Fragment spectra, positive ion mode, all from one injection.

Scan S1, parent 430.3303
1) 105.068;4
2) 120.079;12
3) 130.064;4
4) 131.068;4
5) 158.961;4
6) 184.076;6 <C12H10NO+>
7) 311.296;25 <C20H39O2+>
8) 366.312;4
9) 367.319;9
10) 384.326;100 <C26H42NO+ loss of CH2O2>
11) 385.330;37
12) 430.326;12
-> Ion C27H44NO3+, likely [M+H]+ of C27H43NO3; structure open. Confidence 0.94. RT 7.9 min.

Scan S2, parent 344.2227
1) 84.082;2 <C5H10N+ tetrahydropyridinium (piperidine type)>
2) 86.097;6 <C5H12N+ (piece *N1CCCCC1)>
3) 112.076;11 <C6H10NO+ (piece *C(=O)N1CCCCC1)>
4) 135.044;100 <C8H7O2+>
5) 136.048;8
6) 140.107;2 <C8H14NO+ (piece *CCC(=O)N1CCCCC1)>
7) 149.061;2
8) 154.121;4
9) 163.075;2
10) 168.140;2
11) 222.186;5 <C14H24NO+ (piece *C=CCCCCCCC(=O)N1CCCCC1)>
12) 344.223;27 <precursor>
-> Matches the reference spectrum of Piperolein B. Formula C21H29NO3, ion [M+H]+, structure O=C(CCCCCCC=Cc1ccc2c(c1)OCO2)N1CCCCC1. Belongs to Organoheterocyclic compounds / Benzodioxoles. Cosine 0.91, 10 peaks. RT 7.5 min.

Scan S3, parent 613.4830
1) 95.086;9 <C7H11+>
2) 109.101;16 <C8H13+>
3) 123.117;9 <C9H15+>
4) 133.101;12 <C10H13+>
5) 135.117;15 <C10H15+>
6) 147.118;10 <C11H15+>
7) 149.133;9 <C11H17+>
8) 159.117;9 <C12H15+>
9) 259.206;12 <C18H27O+>
10) 261.221;21 <C18H29O+>
11) 335.258;25 <C21H35O3+>
12) 337.273;11 <C21H37O3+>
13) 595.472;14 <C39H63O4+ loss of H2O>
14) 613.482;100 <precursor>
-> Ion C39H65O5+, likely [M+H]+ of C39H64O5; structure open. Confidence 0.95. RT 10.2 min.

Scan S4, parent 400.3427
1) 85.029;100 <C4H5O2+>
2) 86.034;5
3) 95.084;2
4) 144.102;16 <C7H14NO2+>
5) 239.239;5
6) 257.248;5 <C16H33O2+>
7) 283.263;22 <C18H35O2+>
8) 284.269;5
9) 311.292;3
10) 341.269;25 <C20H37O4+ loss of C3H9N>
11) 342.273;4
12) 400.343;88 <precursor>
-> Fragments are those of a acylcarnitine. Mass fits CAR 16:0, C23H45NO4, as [M+H]+. The spectrum gives chain length, not branching or attachment site. RT 7.5 min.

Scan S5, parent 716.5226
1) 81.071;3
2) 121.102;3
3) 184.074;12 <C5H15NO4P+>
4) 239.235;4
5) 263.235;4
6) 264.275;3
7) 282.279;4
8) 306.282;7
9) 313.271;5
10) 538.484;4
11) 575.504;100 <C37H67O4+>
12) 576.508;40
13) 577.513;8
14) 619.474;5
-> Composition C39H75NO8P+; not identified further. Confidence 1.00. RT 9.4 min.

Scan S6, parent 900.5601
1) 188.092;14 <C8H14NO4+>
2) 206.104;6
3) 220.036;10
4) 268.056;4
5) 290.041;6
6) 313.273;25
7) 326.061;15
8) 597.489;100 <C39H65O4+>
9) 598.490;38
10) 599.502;45
11) 600.507;19
12) 816.517;6 <C46H75NO9P+ loss of CH8O4>
13) 817.516;4
14) 897.758;5
-> Ion C47H83NO13P+, likely [M+H]+ of C47H82NO13P; structure open. Class: Glycerophospholipids. Confidence 0.93. RT 10.1 min.

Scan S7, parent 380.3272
1) 114.066;48 <C4H8N3O+>
2) 152.081;2
3) 252.270;2
4) 291.280;20 <C19H35N2+ loss of C3H7NO2>
5) 292.282;4
6) 334.322;3
7) 336.304;5
8) 348.301;3
9) 362.317;98 <C22H40N3O+ loss of H2O>
10) 363.319;21
11) 364.325;5
12) 380.327;100 <precursor>
-> Ion C22H42N3O2+, likely [M+H]+ of C22H41N3O2; structure open. Confidence 0.91. RT 7.6 min.

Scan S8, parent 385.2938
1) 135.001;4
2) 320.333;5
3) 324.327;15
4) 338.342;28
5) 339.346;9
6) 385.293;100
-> Unassigned. RT 8.0 min.

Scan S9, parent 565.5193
1) 81.071;14 <C6H9+>
2) 95.086;23 <C7H11+>
3) 107.085;14 <C8H11+>
4) 109.100;17
5) 121.102;41 <C9H13+>
6) 135.117;25 <C10H15+>
7) 139.112;20 <C9H15O+>
8) 149.130;16
9) 151.147;13
10) 247.243;44 <C18H31+>
11) 265.252;100 <C18H33O+>
12) 266.259;26
13) 283.263;18 <C18H35O2+>
14) 529.503;16
-> Composition C36H69O4+; not identified further. Class: Fatty Acyls. Confidence 1.00. RT 9.1 min.

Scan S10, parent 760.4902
1) 164.008;16 <C2H8NNaO4P+>
2) 184.073;100
3) 185.077;11
4) 264.269;6 <C18H34N+>
5) 597.485;6
6) 601.521;25 <C39H69O4+>
7) 602.529;10 <C40H69NNaO+>
8) 619.470;15 <C39H64NaO4+>
9) 620.472;9
10) 621.490;17 <C37H68NO4P+•>
11) 622.490;10
12) 717.449;9 <C39H67NaO8P+ loss of C2H5N>
13) 758.565;6
14) 760.486;11 <precursor>
-> Composition C41H72NNaO8P+; not identified further. Class: Glycerophospholipids. Confidence 0.98. RT 10.2 min.

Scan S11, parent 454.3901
1) 85.029;96 <C4H5O2+>
2) 86.033;5
3) 95.087;5
4) 135.118;6
5) 144.102;20 <C7H14NO2+>
6) 149.131;3
7) 157.047;2
8) 184.073;7
9) 293.281;6
10) 297.204;5
11) 325.238;3
12) 395.314;10
13) 396.320;6
14) 454.389;100 <precursor>
-> Fragments are those of a acylcarnitine. Mass fits CAR 20:1, C27H51NO4, as [M+H]+. The chain is known only by its carbons and double bonds. RT 8.3 min.

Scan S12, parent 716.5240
1) 135.122;10
2) 184.074;20 <C5H15NO4P+>
3) 262.252;51 <C18H32N+>
4) 263.261;11
5) 280.262;12
6) 282.279;41 <C18H36NO+>
7) 337.273;25 <C21H37O3+>
8) 516.475;13
9) 573.490;11 <C37H65O4+>
10) 575.503;100 <C37H67O4+>
11) 576.505;40
12) 577.513;14
13) 599.499;19
14) 621.487;30 <C34H70O7P+ loss of C5H5NO>
-> Composition C39H75NO8P+; not identified further. Class: Glycerophospholipids. Confidence 0.94. RT 9.9 min.

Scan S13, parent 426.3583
1) 85.029;94 <C4H5O2+>
2) 86.033;3
3) 95.085;4
4) 109.102;3
5) 135.117;3
6) 144.102;15 <C7H14NO2+>
7) 247.243;3
8) 265.252;4
9) 283.188;3
10) 311.226;3
11) 311.293;3
12) 367.285;9 <C22H39O4+ loss of C3H9N>
13) 406.306;5
14) 426.358;100 <precursor>
-> Level 3: CAR 18:1 | C25H47NO4 | [M+H]+. Double-bond position and branching are not determined. RT 7.6 min.

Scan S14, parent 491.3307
1) 116.052;10 <C5H10NS+>
2) 120.081;29 <C8H10N+>
3) 165.092;10 <C10H13O2+>
4) 166.087;13 <C9H12NO2+>
5) 174.091;8 <C11H12NO+>
6) 206.063;9 <C11H12NOS+>
7) 240.270;29
8) 281.230;5 <C18H33S+>
9) 298.257;100 <C18H36NS+>
10) 299.259;20
11) 300.260;6
12) 342.315;10
13) 388.323;19 <C25H42NO2+>
14) 491.329;29 <precursor>
-> Ion C28H47N2O3S+, likely [M+H]+ of C28H46N2O3S; structure open. Class: Carboxylic acids and derivatives. Confidence 0.98. RT 9.5 min.
Ranked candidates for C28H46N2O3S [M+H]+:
- CCCCCCCCCCCCCCCC1NC(C(=O)NC(Cc2ccccc2)C(=O)O)CS1 (in silico) (0.19)
- something else (0.81)

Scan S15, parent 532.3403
1) 81.071;9 <C6H9+>
2) 93.070;4 <C7H9+>
3) 95.085;5 <C7H11+>
4) 107.084;9
5) 121.101;9 <C9H13+>
6) 131.085;4 <C10H11+>
7) 133.101;6 <C10H13+>
8) 135.116;4
9) 159.116;4
10) 184.075;6
11) 360.326;7 <C24H42NO+>
12) 391.320;100 <C25H43O3+>
13) 392.323;21
14) 393.316;5
-> Composition C27H51NO7P+; not identified further. Confidence 0.99. RT 7.6 min.

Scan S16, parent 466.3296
1) 84.081;2
2) 155.010;7 <C3H8O5P+>
3) 294.315;100 <C20H40N+>
4) 295.320;27
5) 296.323;4
6) 312.326;26 <C20H42NO+>
7) 313.330;7
8) 392.293;5 <C20H43NO4P+ loss of C3H6O2>
9) 448.319;6 <C23H47NO5P+ loss of H2O>
10) 466.329;9 <precursor>
-> Ion C23H49NO6P+, likely [M+H]+ of C23H48NO6P; structure open. Class: Glycerophospholipids. Confidence 0.98. RT 7.8 min.
Ranked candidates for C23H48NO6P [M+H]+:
- CCCCCCCCC=CCCCCCCCCNCCOP(=O)(O)OCC(O)CO (in silico) (0.09)
- something else (0.91)

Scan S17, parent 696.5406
1) 250.253;12 <C17H32N+>
2) 262.253;100 <C18H32N+>
3) 263.258;13
4) 514.466;11
5) 516.476;15
6) 573.490;12 <C37H65O4+>
7) 595.472;9 <C39H63O4+>
8) 597.483;10
9) 599.501;28
10) 600.504;12
11) 638.455;11
12) 693.478;9
13) 694.473;10
14) 696.537;9 <precursor>
-> Composition C40H74NO8+; not identified further. Class: Sphingolipids. Confidence 0.98. RT 10.0 min.

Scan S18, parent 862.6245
1) 252.268;10 <C17H34N+>
2) 264.269;100 <C18H34N+>
3) 265.273;22
4) 282.279;16 <C18H36NO+>
5) 283.283;3
6) 490.499;3 <C33H64NO+>
7) 502.499;16 <C34H64NO+>
8) 503.503;5
9) 504.515;4 <C34H66NO+>
10) 520.510;64 <C34H66NO2+>
11) 521.513;29
12) 522.515;5
13) 844.615;12 <C46H86NO12+ loss of H2O>
14) 845.614;6
-> [M+H]+ of Hex2Cer 18:1;O2/16:0, C46H87NO13; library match, given at the level the spectrum supports. Compound class: dihexosylceramide. RT 10.1 min.

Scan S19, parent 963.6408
1) 216.063;6 <C5H15NO6P+>
2) 310.308;3
3) 341.306;86 <C21H41O3+>
4) 342.308;25
5) 421.268;9
6) 464.313;25 <C23H47NO6P+>
7) 465.316;6
8) 466.316;2
9) 482.325;100 <C23H49NO7P+>
10) 483.327;22
11) 484.328;5
12) 526.285;5
-> Composition C46H97N2O14P2+; not identified further. Confidence 0.95. RT 7.6 min.

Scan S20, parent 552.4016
1) 104.108;15 <C5H14NO+>
2) 166.062;3
3) 184.073;100 <C5H15NO4P+>
4) 185.079;3
5) 258.113;5
6) 298.348;3
7) 354.335;3
8) 369.342;7
9) 534.386;4
10) 535.397;5
11) 549.365;3
12) 550.631;80
13) 552.404;22 <precursor>
-> LPC 20:0, C28H58NO7P, [M+H]+; lysophosphatidylcholine by its class-specific fragments. RT 8.3 min.

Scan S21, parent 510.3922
1) 86.097;18 <C5H12N+>
2) 87.101;2
3) 98.986;3
4) 104.107;100 <C5H14NO+>
5) 105.110;6
6) 125.000;30 <C2H6O4P+>
7) 166.063;10 <C5H13NO3P+>
8) 167.980;3
9) 181.027;12
10) 184.074;89 <C5H15NO4P+>
11) 185.076;6
12) 240.098;9
13) 508.377;31
14) 510.390;49 <precursor>
-> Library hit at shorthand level: LPC O-18:0 | C26H56NO6P | [M+H]+. (ether lysophosphatidylcholine). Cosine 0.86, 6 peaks. RT 7.9 min.

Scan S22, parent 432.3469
1) 103.053;4
2) 120.081;9 <C8H10N+>
3) 184.073;7
4) 311.289;19
5) 312.303;7
6) 368.341;5
7) 369.336;4
8) 386.341;100 <C26H44NO+ loss of CH2O2>
9) 387.344;27
10) 388.346;5
11) 432.349;7 <precursor>
-> Ion C27H46NO3+, likely [M+H]+ of C27H45NO3; structure open. Confidence 0.96. RT 8.3 min.

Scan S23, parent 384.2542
1) 123.043;4
2) 131.050;17 <C9H7O+>
3) 133.062;3
4) 135.044;100 <C8H7O2+>
5) 145.061;4
6) 149.060;6 <C9H9O2+>
7) 159.046;3
8) 161.060;10 <C10H9O2+>
9) 173.061;4
10) 175.077;4 <C11H11O2+>
11) 187.074;5
12) 283.170;5 <C19H23O2+>
13) 324.331;5
14) 384.253;15 <precursor>
-> Level 2: guineensine | C24H33NO3 | [M+H]+ | CC(C)CNC(=O)C=CC=CCCCCCCC=Cc1ccc2c(c1)OCO2 Chain, branch and double-bond positions are not determined. Belongs to Benzodioxoles. RT 8.1 min.

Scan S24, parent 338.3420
1) 83.086;77 <C6H11+>
2) 95.086;58 <C7H11+>
3) 97.102;91 <C7H13+>
4) 100.076;50 <C5H10NO+>
5) 107.086;47 <C8H11+>
6) 111.080;43 <C7H11O+>
7) 114.091;45 <C6H12NO+>
8) 121.101;72 <C9H13+>
9) 135.117;100 <C10H15+>
10) 149.133;59 <C11H17+>
11) 163.149;40 <C12H19+>
12) 303.305;45 <C22H39+ loss of H2O + NH3>
13) 321.316;41 <C22H41O+ loss of NH3>
14) 338.343;89 <precursor>
-> Composition C22H44NO+; not identified further. Class: Fatty Acyls. Confidence 1.00. RT 9.8 min.

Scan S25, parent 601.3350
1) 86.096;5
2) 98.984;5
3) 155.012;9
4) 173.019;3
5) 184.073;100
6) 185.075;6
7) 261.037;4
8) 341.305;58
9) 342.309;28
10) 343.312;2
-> Unassigned. RT 7.5 min.

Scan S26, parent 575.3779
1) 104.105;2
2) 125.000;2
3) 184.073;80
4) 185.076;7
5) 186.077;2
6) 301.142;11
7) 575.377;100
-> Not annotated. RT 7.6 min.

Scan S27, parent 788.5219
1) 81.070;4
2) 91.054;3
3) 119.085;6 <C9H11+>
4) 131.082;3
5) 133.102;4
6) 184.073;100 <C5H15NO4P+>
7) 185.078;5
8) 203.180;7 <C15H23+>
9) 330.277;4
10) 361.275;15 <C23H37O3+>
11) 362.277;4
12) 647.503;56 <C43H67O4+>
13) 648.505;24
14) 649.508;5
-> Composition C45H75NO8P+; not identified further. Class: Glycerophospholipids. Confidence 0.92. RT 10.3 min.

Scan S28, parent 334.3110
1) 79.055;4 <C6H7+>
2) 81.034;4 <C5H5O+>
3) 81.070;7 <C6H9+>
4) 93.071;4
5) 95.086;11 <C7H11+>
6) 98.061;4
7) 109.100;6
8) 121.101;6 <C9H13+>
9) 135.117;4 <C10H15+>
10) 154.125;6
11) 278.249;5 <C18H32NO+ loss of C4H8>
12) 332.296;9
13) 332.333;5
14) 334.311;100 <precursor>
-> Composition C22H40NO+; not identified further. Confidence 0.98. RT 9.2 min.

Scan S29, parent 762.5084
1) 109.102;5 <C8H13+>
2) 161.133;4 <C12H17+>
3) 184.073;100 <C5H15NO4P+>
4) 185.076;10
5) 204.087;5 <C8H14NO5+>
6) 264.271;19
7) 265.274;5
8) 335.255;7
9) 337.273;10 <C21H37O3+>
10) 338.274;5
11) 621.487;53
12) 622.491;24
13) 623.499;8
14) 759.558;5
-> Composition C43H73NO8P+; not identified further. Class: Glycerophospholipids. Confidence 0.98. RT 10.0 min.

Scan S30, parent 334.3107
1) 81.069;4 <C6H9+>
2) 95.085;5 <C7H11+>
3) 98.060;7 <C5H8NO+>
4) 126.089;5
5) 277.141;4
6) 332.334;6
7) 334.311;100 <precursor>
-> Composition C22H40NO+; not identified further. Class: Pyrrolidines. Confidence 0.99. RT 9.7 min.

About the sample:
Source given for the study: food metagenome
Instrument: maXis
Preparation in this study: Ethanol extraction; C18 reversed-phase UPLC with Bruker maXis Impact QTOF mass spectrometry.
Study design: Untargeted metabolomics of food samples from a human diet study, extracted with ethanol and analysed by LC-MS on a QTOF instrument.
Extract: ethanol
Material: food
Method: C18 RP-UPLC, Bruker maXis Impact QTOF
Dataset: ONR - Human Diet - QTOF
MassIVE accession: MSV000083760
